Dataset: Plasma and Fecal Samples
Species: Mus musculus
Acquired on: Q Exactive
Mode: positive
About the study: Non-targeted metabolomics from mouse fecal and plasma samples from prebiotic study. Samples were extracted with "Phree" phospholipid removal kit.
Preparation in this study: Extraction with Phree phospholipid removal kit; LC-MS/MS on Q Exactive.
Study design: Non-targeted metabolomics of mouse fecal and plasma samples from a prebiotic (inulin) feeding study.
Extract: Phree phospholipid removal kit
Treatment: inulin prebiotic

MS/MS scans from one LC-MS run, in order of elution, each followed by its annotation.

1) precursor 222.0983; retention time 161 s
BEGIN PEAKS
165.065 : 999 [C6H7N5O+•]
222.098 : 451 [precursor]
166.072 : 134 [C6H8N5O+ (C3H4O lost)]
147.044 : 123
122.097 : 40
106.037 : 33
END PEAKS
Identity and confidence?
Ion C9H12N5O2+, likely [M+H]+ of C9H11N5O2; structure open. Class: Pteridines and derivatives. Estimated probability 0.92.
Ranked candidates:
0.30 Isosepiapterin, CCC(=O)C1=Nc2c([nH]c(N)nc2=O)NC1 as [M+H]+
0.07 Dihydrobiopterin, CC(O)C(O)C1=Nc2c([nH]c(N)nc2=O)NC1 as [M+H-H2O]+
0.63 not listed

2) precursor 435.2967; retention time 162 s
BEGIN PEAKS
435.297 : 999 [precursor]
191.070 : 625 [C11H11O3+]
248.128 : 124 [C14H18NO3+]
271.213 : 111 [C13H27N4O2+]
112.113 : 108 [C7H14N+]
129.139 : 92 [C7H17N2+]
256.202 : 62 [C13H26N3O2+]
197.129 : 56 [C10H17N2O2+]
171.149 : 49 [C9H19N2O+]
254.186 : 48 [C13H24N3O2+]
418.271 : 42 [C23H36N3O4+ (NH3 lost)]
100.076 : 42 [C5H10NO+]
319.202 : 37 [C18H27N2O3+]
151.076 : 36 [C9H11O2+]
END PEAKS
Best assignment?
Ion C23H39N4O4+; neutral C23H38N4O4, RDBE 7; structure open.

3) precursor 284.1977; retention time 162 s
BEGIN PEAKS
284.197 : 999 [precursor]
110.072 : 464 [C5H8N3+]
238.192 : 300 [C13H24N3O+ (CH2O2 lost)]
156.077 : 181 [C6H10N3O2+]
225.076 : 115
95.061 : 72 [C5H7N2+]
114.067 : 62 [C4H8N3O+]
112.087 : 47 [C5H10N3+]
85.040 : 39 [C3H5N2O+]
240.207 : 24 [C13H26N3O+ (CO2 lost)]
83.061 : 22 [C4H7N2+]
223.181 : 21
187.075 : 20
239.175 : 19
END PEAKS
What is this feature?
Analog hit: a known compound | CCCCCCCC(C)NC(Cc1cnc[nH]1)C(=O)O | [M+H]+ | delta +1.9793 | +O -CH2. That gives C14H25N3O3 ([M+H]+). The formula is firmer than the structure.

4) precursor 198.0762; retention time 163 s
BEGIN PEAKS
140.071 : 999 [C7H10NO2+ (C2H2O2 lost)]
198.076 : 178 [precursor]
123.044 : 104 [C7H7O2+ (C2H5NO2 lost)]
95.086 : 71 [C7H11+]
122.060 : 66 [C7H8NO+ (C2H4O3 lost)]
152.107 : 59
152.070 : 47 [C8H10NO2+ (CH2O2 lost)]
180.101 : 45
150.055 : 42 [C8H8NO2+ (CH4O2 lost)]
76.040 : 39
95.050 : 35
180.064 : 34
81.071 : 34
125.047 : 31
END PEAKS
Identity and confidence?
The ion is C9H12NO4+. Estimated probability 1.00.

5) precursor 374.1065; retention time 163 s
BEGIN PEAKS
198.076 : 999 [C9H12NO4+]
140.071 : 683 [C7H10NO2+]
198.113 : 155 [C10H16NO3+]
180.102 : 37
86.097 : 35
123.044 : 35
END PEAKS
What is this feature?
Ion C15H20NO10+, likely [M+H]+ of C15H19NO10; structure open. Estimated probability 0.98.

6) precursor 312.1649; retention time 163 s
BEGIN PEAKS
85.029 : 999 [C4H5O2+]
145.050 : 624 [C6H9O4+]
127.039 : 379 [C6H7O3+]
97.029 : 257 [C5H5O2+]
87.081 : 222 [C5H11O+]
163.060 : 101 [C6H11O5+]
109.029 : 86 [C6H5O2+]
91.040 : 84 [C3H7O3+]
266.186 : 71
99.045 : 53 [C5H7O2+]
133.086 : 50 [C6H13O3+]
137.060 : 41 [C8H9O2+]
81.034 : 37
110.072 : 37
END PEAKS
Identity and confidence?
Ion C12H26NO8+, likely [M+NH4]+ of C12H22O8; structure open. Estimated probability 0.99.

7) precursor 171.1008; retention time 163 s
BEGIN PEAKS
135.081 : 999 [C9H11O+ (2 H2O lost)]
93.070 : 730 [C7H9+ (C2H6O3 lost)]
153.091 : 685 [C9H13O2+ (H2O lost)]
171.099 : 601
107.086 : 600 [C8H11+ (CH2O2 + H2O lost)]
111.081 : 432 [C7H11O+ (C2H4O2 lost)]
95.050 : 267 [C6H7O+ (C3H8O2 lost)]
79.055 : 173 [C6H7+ (C3H8O3 lost)]
83.086 : 170 [C6H11+ (C3H4O3 lost)]
139.039 : 158
111.044 : 120
125.096 : 98 [C8H13O+ (CH2O2 lost)]
117.070 : 74
107.050 : 59 [C7H7O+ (C2H8O2 lost)]
END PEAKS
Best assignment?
Level 3: related to the [M+H]+ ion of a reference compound, CC=CC(CC(=O)O)CC(=O)O, with +CH2 -O (-1.9793 Da). Ion C9H15O3+, neutral C9H14O3. Treat the relationship as a lead only.

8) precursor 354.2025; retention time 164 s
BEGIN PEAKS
354.203 : 999 [precursor]
308.197 : 388 [C16H26N3O3+ (CH2O2 lost)]
110.072 : 301 [C5H8N3+]
156.077 : 117 [C6H10N3O2+]
95.061 : 56 [C5H7N2+]
112.087 : 39 [C5H10N3+]
84.081 : 36 [C5H10N+]
310.213 : 31 [C16H28N3O3+ (CO2 lost)]
121.102 : 21
130.086 : 21 [C6H12NO2+]
290.186 : 20 [C16H24N3O2+ (CH2O2 + H2O lost)]
309.181 : 20 [C16H25N2O4+ (CH3NO lost)]
293.186 : 20 [C16H25N2O3+ (CH3NO2 lost)]
139.112 : 16
END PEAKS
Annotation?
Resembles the [M+H]+ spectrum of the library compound (CCCCCCCCC(=O)NC(Cc1c[nH]cn1)C(=O)O, m/z 296.1969); the precursor differs by +C2H2O2. Likely C17H27N3O5, observed as [M+H]+. The formula is firmer than the structure.

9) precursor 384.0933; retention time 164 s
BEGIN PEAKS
162.055 : 999 [C9H8NO2+]
208.061 : 346 [C10H10NO4+]
190.050 : 284 [C10H8NO3+]
141.018 : 77 [C6H5O4+]
85.029 : 72 [C4H5O2+]
384.092 : 44 [precursor]
307.129 : 42
113.024 : 42 [C5H5O3+]
131.034 : 31
END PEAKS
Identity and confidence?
Ion C16H18NO10+, likely [M+H]+ of C16H17NO10; structure open. Estimated probability 0.98.

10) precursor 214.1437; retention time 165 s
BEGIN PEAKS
214.145 : 999 [precursor]
168.138 : 519 [C10H18NO+ (CH2O2 lost)]
168.102 : 447 [C9H14NO2+ (C2H6O lost)]
112.076 : 428 [C6H10NO+]
93.070 : 248 [C7H9+]
86.097 : 156 [C5H12N+]
196.097 : 115
111.081 : 114 [C7H11O+]
150.007 : 114
196.060 : 103
196.133 : 101 [C11H18NO2+ (H2O lost)]
154.123 : 86 [C9H16NO+ (C2H4O2 lost)]
140.107 : 79 [C8H14NO+ (C3H6O2 lost)]
139.112 : 76 [C9H15O+ (C2H5NO2 lost)]
END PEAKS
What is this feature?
The ion is C11H20NO3+. Estimated probability 1.00.

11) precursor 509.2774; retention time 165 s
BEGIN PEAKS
509.277 : 999 [precursor]
129.139 : 366 [C7H17N2+]
364.118 : 279 [C21H18NO5+]
112.112 : 279 [C7H14N+]
435.192 : 148 [C25H27N2O5+ (C3H10N2 lost)]
170.060 : 100 [C11H8NO+]
492.250 : 92 [C28H34N3O5+ (NH3 lost)]
84.081 : 78 [C5H10N+]
290.991 : 61
214.086 : 60 [C13H12NO2+]
307.060 : 60 [C18H11O5+]
418.153 : 37
210.092 : 29 [C14H12NO+]
155.118 : 27 [C8H15N2O+]
END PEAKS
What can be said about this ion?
Ion C28H37N4O5+, likely [M+H]+ of C28H36N4O5; structure open. Estimated probability 0.95.

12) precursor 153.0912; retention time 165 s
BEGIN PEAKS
135.081 : 999 [C9H11O+ (H2O lost)]
93.070 : 857 [C7H9+ (C2H4O2 lost)]
107.086 : 674 [C8H11+ (CH2O2 lost)]
153.091 : 493 [precursor]
95.050 : 313 [C6H7O+ (C3H6O lost)]
111.081 : 235 [C7H11O+ (C2H2O lost)]
79.055 : 228 [C6H7+ (C3H6O2 lost)]
83.086 : 111 [C6H11+ (C3H2O2 lost)]
91.055 : 82 [C7H7+ (C2H6O2 lost)]
117.070 : 77 [C9H9+ (2 H2O lost)]
125.096 : 61 [C8H13O+ (CO lost)]
109.065 : 57 [C7H9O+ (C2H4O lost)]
107.049 : 52 [C7H7O+ (C2H6O lost)]
83.050 : 51 [C5H7O+ (C4H6O lost)]
END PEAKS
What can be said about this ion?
The ion is C9H13O2+. Estimated probability 1.00. Co-elutes with 7, which gives this ion as a fragment: possibly formed in the source.

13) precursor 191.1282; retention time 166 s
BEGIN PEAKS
137.096 : 999 [C9H13O+ (3 H2O lost)]
95.086 : 791 [C7H11+ (C2H8O4 lost)]
119.086 : 557 [C9H11+ (H8O4 lost)]
109.102 : 339 [C8H13+ (CH6O4 lost)]
155.107 : 292 [C9H15O2+ (2 H2O lost)]
93.070 : 200 [C7H9+ (C2H10O4 lost)]
91.055 : 98 [C7H7+]
111.081 : 52 [C7H11O+ (C2H8O3 lost)]
113.060 : 47 [C6H9O2+ (C3H10O2 lost)]
99.045 : 46 [C5H7O2+ (C4H12O2 lost)]
163.059 : 39
85.029 : 31
146.060 : 30
END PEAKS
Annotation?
Ion C9H19O4+, likely [M+H]+ of C9H18O4; structure open. Estimated probability 0.91.

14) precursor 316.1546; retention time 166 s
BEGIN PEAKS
316.154 : 999 [precursor]
216.102 : 293 [C13H14NO2+]
216.123 : 165 [C10H18NO4+]
285.136 : 105 [C17H19NO3+•]
101.060 : 83 [C5H9O2+]
185.083 : 61 [C12H11NO+•]
176.092 : 45 [C7H14NO4+]
159.065 : 41 [C7H11O4+]
116.071 : 24 [C5H10NO2+]
284.128 : 22 [C17H18NO3+ (CH4O lost)]
83.050 : 20 [C5H7O+]
85.029 : 18 [C4H5O2+]
137.060 : 13 [C8H9O2+]
84.081 : 13 [C5H10N+]
END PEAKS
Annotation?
The ion is C18H22NO4+. Estimated probability 0.98.

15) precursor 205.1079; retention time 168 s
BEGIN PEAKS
123.081 : 999 [C8H11O+ (CH6O4 lost)]
151.075 : 340 [C9H11O2+ (3 H2O lost)]
95.086 : 270 [C7H11+]
187.097 : 249 [C9H15O4+ (H2O lost)]
141.091 : 209 [C8H13O2+ (CH2O2 + H2O lost)]
81.071 : 187 [C6H9+]
169.086 : 181 [C9H13O3+ (2 H2O lost)]
105.070 : 99 [C8H9+]
79.055 : 93 [C6H7+]
END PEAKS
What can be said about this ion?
Ion C9H17O5+, likely [M+H]+ of C9H16O5; structure open. Estimated probability 0.98.
Ranked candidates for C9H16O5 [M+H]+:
0.15 4-hydroxynonanedioic acid, O=C(O)CCCCC(O)CCC(=O)O
0.08 3-hydroxynonanedioic acid, O=C(O)CCCCCC(O)CC(=O)O (in silico)
0.07 2-hydroxynonanedioic acid, O=C(O)CCCCCCC(O)C(=O)O
0.70 not listed

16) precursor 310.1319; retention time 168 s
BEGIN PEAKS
228.105 : 999 [C11H18NO2S+ (CH6O4 lost)]
274.111 : 932 [C12H20NO4S+ (2 H2O lost)]
175.079 : 791 [C8H15O2S+]
310.132 : 622 [precursor]
256.100 : 406 [C12H18NO3S+ (3 H2O lost)]
120.012 : 402 [C3H6NO2S+]
95.086 : 377 [C7H11+]
107.086 : 361 [C8H11+]
132.012 : 306 [C4H6NO2S+]
189.052 : 300
135.081 : 282 [C9H11O+]
153.091 : 240 [C9H13O2+]
122.027 : 215 [C3H8NO2S+]
203.074 : 213 [C9H15O3S+]
END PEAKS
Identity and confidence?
Ion C12H24NO6S+, likely [M+H]+ of C12H23NO6S; structure open. Estimated probability 0.97.

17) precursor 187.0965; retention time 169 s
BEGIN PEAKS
123.081 : 999 [C8H11O+ (CH2O2 + H2O lost)]
95.086 : 367 [C7H11+ (C2H4O4 lost)]
81.071 : 251 [C6H9+]
151.075 : 228 [C9H11O2+ (2 H2O lost)]
155.034 : 211
141.091 : 140 [C8H13O2+ (CH2O2 lost)]
79.055 : 134 [C6H7+]
105.070 : 121 [C8H9+ (CH6O4 lost)]
127.039 : 113 [C6H7O3+ (C3H8O lost)]
169.086 : 102 [C9H13O3+ (H2O lost)]
187.097 : 81 [precursor]
141.055 : 41 [C7H9O3+ (C2H6O lost)]
END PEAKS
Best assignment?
The ion is C9H15O4+. Estimated probability 1.00. May be an in-source fragment of 15.

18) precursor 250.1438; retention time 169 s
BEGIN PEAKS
250.144 : 999 [precursor]
232.133 : 819 [C14H18NO2+ (H2O lost)]
122.027 : 728
164.038 : 444
214.123 : 273 [C14H16NO+ (2 H2O lost)]
204.138 : 198 [C13H18NO+ (CH2O2 lost)]
186.128 : 159 [C13H16N+ (CH2O2 + H2O lost)]
146.027 : 68
118.032 : 65
76.022 : 65
232.096 : 38
146.096 : 34 [C10H12N+]
114.055 : 32
158.097 : 27
END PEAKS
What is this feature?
The ion is C14H20NO3+. Estimated probability 1.00.

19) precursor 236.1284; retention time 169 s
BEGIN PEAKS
236.128 : 999 [precursor]
167.070 : 652 [C9H11O3+ (C4H7N lost)]
176.143 : 102
218.081 : 39
220.097 : 35 [C12H14NO3+ (CH4 lost)]
176.047 : 33
162.055 : 31 [C9H8NO2+ (C4H10O lost)]
221.105 : 30
190.086 : 30 [C11H12NO2+ (C2H6O lost)]
206.081 : 21
END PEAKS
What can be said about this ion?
The ion is C13H18NO3+. Estimated probability 0.98.

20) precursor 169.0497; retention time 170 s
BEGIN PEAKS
141.055 : 999 [C7H9O3+ (CO lost)]
169.050 : 572 [precursor]
109.029 : 317 [C6H5O2+ (C2H4O2 lost)]
126.031 : 209 [C6H6O3+•]
123.081 : 118
154.026 : 76
81.034 : 70 [C5H5O+ (C3H4O3 lost)]
95.086 : 68
111.008 : 51 [C5H3O3+ (C3H6O lost)]
109.065 : 43
81.071 : 36
151.075 : 35
END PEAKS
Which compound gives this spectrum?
The ion is C8H9O4+. Estimated probability 1.00.

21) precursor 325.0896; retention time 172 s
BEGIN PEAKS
325.090 : 999 [precursor]
163.037 : 378 [C7H8NaO3+]
185.042 : 171 [C6H10NaO5+]
203.053 : 72 [C6H12NaO6+]
117.091 : 59 [C6H13O2+]
85.029 : 46 [C4H5O2+]
199.072 : 35
139.098 : 33
307.116 : 32
84.081 : 30
127.076 : 30 [C7H11O2+]
180.102 : 28
307.165 : 26
307.204 : 25
END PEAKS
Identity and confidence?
Ion C13H18NaO8+, likely [M+Na]+ of C13H18O8; structure open. Estimated probability 0.93.

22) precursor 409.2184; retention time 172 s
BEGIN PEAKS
409.219 : 999 [precursor]
250.129 : 695 [C10H20NO6+]
233.150 : 467 [C10H21N2O4+]
146.081 : 270 [C6H12NO3+]
117.055 : 250 [C5H9O3+]
391.208 : 142 [C17H31N2O8+ (H2O lost)]
99.045 : 139 [C5H7O2+]
232.118 : 121 [C10H18NO5+]
187.144 : 118 [C9H19N2O2+]
132.102 : 104 [C6H14NO2+]
215.139 : 103 [C10H19N2O3+]
214.108 : 79 [C10H16NO4+]
196.097 : 69 [C10H14NO3+]
144.066 : 67 [C6H10NO3+]
END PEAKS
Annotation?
Ion C17H33N2O9+, likely [M+H]+ of C17H32N2O9; structure open. Estimated probability 0.87.

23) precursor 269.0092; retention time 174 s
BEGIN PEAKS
189.053 : 999 [C9H10NaO3+ (SO3 lost)]
171.042 : 263 [C9H8NaO2+ (H2O4S lost)]
209.081 : 104
269.010 : 75 [precursor]
177.055 : 71
191.070 : 55
233.118 : 48
187.112 : 43
149.060 : 41
121.065 : 40
191.106 : 36
251.128 : 34
107.050 : 32
145.102 : 32
END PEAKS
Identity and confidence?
Ion C9H10NaO6S+, likely [M+Na]+ of C9H10O6S; structure open. Estimated probability 0.97.

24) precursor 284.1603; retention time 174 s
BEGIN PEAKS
114.067 : 999 [C4H8N3O+]
224.165 : 276
284.160 : 161 [precursor]
206.154 : 46
END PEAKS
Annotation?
Formula only (level 4): C13H21N3O4, [M+H]+.

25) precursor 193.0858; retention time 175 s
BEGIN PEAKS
193.086 : 999 [precursor]
161.060 : 907 [C10H9O2+ (CH4O lost)]
133.065 : 712 [C9H9O+ (C2H4O2 lost)]
105.070 : 563 [C8H9+ (C3H4O3 lost)]
115.055 : 85 [C9H7+ (C2H6O3 lost)]
133.101 : 68
143.061 : 45
147.064 : 39
91.055 : 38 [C7H7+]
103.055 : 36
79.055 : 34
119.086 : 34
147.081 : 29
END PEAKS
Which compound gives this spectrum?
The ion is C11H13O3+. Estimated probability 1.00.

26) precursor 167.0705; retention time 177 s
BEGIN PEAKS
139.076 : 999 [C8H11O2+ (CO lost)]
111.081 : 905 [C7H11O+ (C2O2 lost)]
167.070 : 396 [precursor]
83.086 : 350 [C6H11+ (C3O3 lost)]
93.070 : 332 [C7H9+ (C2H2O3 lost)]
84.960 : 165
149.043 : 99
107.086 : 98
121.048 : 97
121.065 : 79 [C8H9O+ (CH2O2 lost)]
79.055 : 46 [C6H7+ (C3H4O3 lost)]
95.050 : 42 [C6H7O+ (C3H4O2 lost)]
149.096 : 40
107.050 : 38
END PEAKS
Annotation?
The ion is C9H11O3+. Estimated probability 1.00.

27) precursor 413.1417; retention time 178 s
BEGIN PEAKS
136.062 : 999 [C5H6N5+ protonated adenine]
162.041 : 886 [C6H4N5O+]
281.099 : 803 [C10H13N6O4+ (piece *n1cnc2c(NC(=O)NC(C(=O)O)C(C)O)ncnc21)]
120.066 : 171 [C4H10NO3+ (piece *NC(C(=O)O)C(C)O)]
END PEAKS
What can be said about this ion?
N6-Threonylcarbamoyladenosine, C15H20N6O8, [M+H]+, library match (level 2). SMILES CC(O)C(NC(=O)Nc1ncnc2c1ncn2C1OC(CO)C(O)C1O)C(=O)O

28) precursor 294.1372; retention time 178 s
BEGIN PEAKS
155.107 : 999 [C9H15O2+]
137.096 : 609 [C9H13O+]
95.086 : 247 [C7H11+]
277.111 : 241 [C12H21O5S+ (NH3 lost)]
119.086 : 183 [C9H11+]
109.102 : 177 [C8H13+]
294.136 : 154 [precursor]
111.081 : 122 [C7H11O+]
125.096 : 94 [C8H13O+]
93.070 : 74 [C7H9+]
122.027 : 68 [C3H8NO2S+]
173.117 : 61 [C9H17O3+]
84.081 : 53 [C5H10N+]
91.055 : 42 [C7H7+]
END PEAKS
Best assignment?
The ion is C12H24NO5S+. Estimated probability 0.96.

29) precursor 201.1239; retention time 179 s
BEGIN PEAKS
140.107 : 999 [C8H14NO+ (CH3NO2 lost)]
95.086 : 380 [C7H11+]
158.118 : 291 [C8H16NO2+ (HNCO lost)]
123.081 : 208 [C8H11O+ (CH6N2O2 lost)]
97.102 : 180 [C7H13+]
122.097 : 49 [C8H12N+ (CH5NO3 lost)]
112.112 : 37
END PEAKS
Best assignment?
The ion is C9H17N2O3+. Estimated probability 0.99.

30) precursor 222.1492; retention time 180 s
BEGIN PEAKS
222.149 : 999 [precursor]
136.112 : 768 [C9H14N+ (C4H6O2 lost)]
87.045 : 342 [C4H7O2+]
END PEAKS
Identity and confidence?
The ion is C13H20NO2+. Estimated probability 0.99.

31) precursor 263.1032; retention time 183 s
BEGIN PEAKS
157.076 : 999 [C10H9N2+]
175.087 : 575 [C10H11N2O+ (C3H4O3 lost)]
116.071 : 450 [C5H10NO2+]
120.081 : 398 [C8H10N+]
221.092 : 274 [C11H13N2O3+ (C2H2O lost)]
203.082 : 250 [C11H11N2O2+ (C2H4O2 lost)]
158.060 : 155 [C10H8NO+]
130.065 : 125 [C9H8N+]
245.092 : 117 [C13H13N2O3+ (H2O lost)]
217.097 : 83 [C12H13N2O2+ (CH2O2 lost)]
263.102 : 53 [precursor]
199.087 : 31
END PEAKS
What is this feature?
Ion C13H15N2O4+, likely [M+H]+ of C13H14N2O4; structure open. Class: Indoles and derivatives. Estimated probability 0.99.
Ranked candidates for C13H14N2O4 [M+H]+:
0.40 CC(=O)N1C(C(=O)O)CC2(O)c3ccccc3NC12
0.16 2-acetamido-3-(2-oxo-1,3-dihydroindol-3-yl)propanoic acid, CC(=O)NC(CC1C(=O)Nc2ccccc21)C(=O)O
0.44 not listed

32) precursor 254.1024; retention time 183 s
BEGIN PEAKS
208.097 : 999 [C11H14NO3+ (CH2O2 lost)]
180.102 : 602 [C10H14NO2+ (C2H2O3 lost)]
94.066 : 380 [C6H8N+]
236.092 : 380 [C12H14NO4+ (H2O lost)]
120.081 : 285 [C8H10N+]
162.091 : 270 [C10H12NO+ (C2H4O4 lost)]
146.097 : 266 [C10H12N+]
150.092 : 261 [C9H12NO+]
254.101 : 224 [precursor]
80.050 : 220 [C5H6N+]
164.107 : 213 [C10H14NO+ (C2H2O4 lost)]
108.045 : 195 [C6H6NO+]
122.060 : 192 [C7H8NO+]
178.086 : 179 [C10H12NO2+ (C2H4O3 lost)]
END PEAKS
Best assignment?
Ion C12H16NO5+, likely [M+H]+ of C12H15NO5; structure open. Estimated probability 0.93.

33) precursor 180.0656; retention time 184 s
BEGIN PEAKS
105.034 : 999 [C7H5O+ (C2H5NO2 lost)]
94.066 : 487 [C6H8N+ (C3H2O3 lost)]
180.065 : 259 [precursor]
136.076 : 80 [C8H10NO+ (CO2 lost)]
162.055 : 70 [C9H8NO2+ (H2O lost)]
138.055 : 59 [C7H8NO2+ (C2H2O lost)]
95.050 : 44 [C6H7O+ (C3H3NO2 lost)]
END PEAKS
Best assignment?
Ion C9H10NO3+, likely [M+H]+ of C9H9NO3; structure open. Class: Benzene and substituted derivatives. Estimated probability 0.98.
Ranked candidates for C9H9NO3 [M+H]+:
0.39 4-Acetamidobenzoic acid, CC(=O)Nc1ccc(C(=O)O)cc1
0.05 Hippuric acid, O=C(O)CNC(=O)c1ccccc1
0.56 not listed
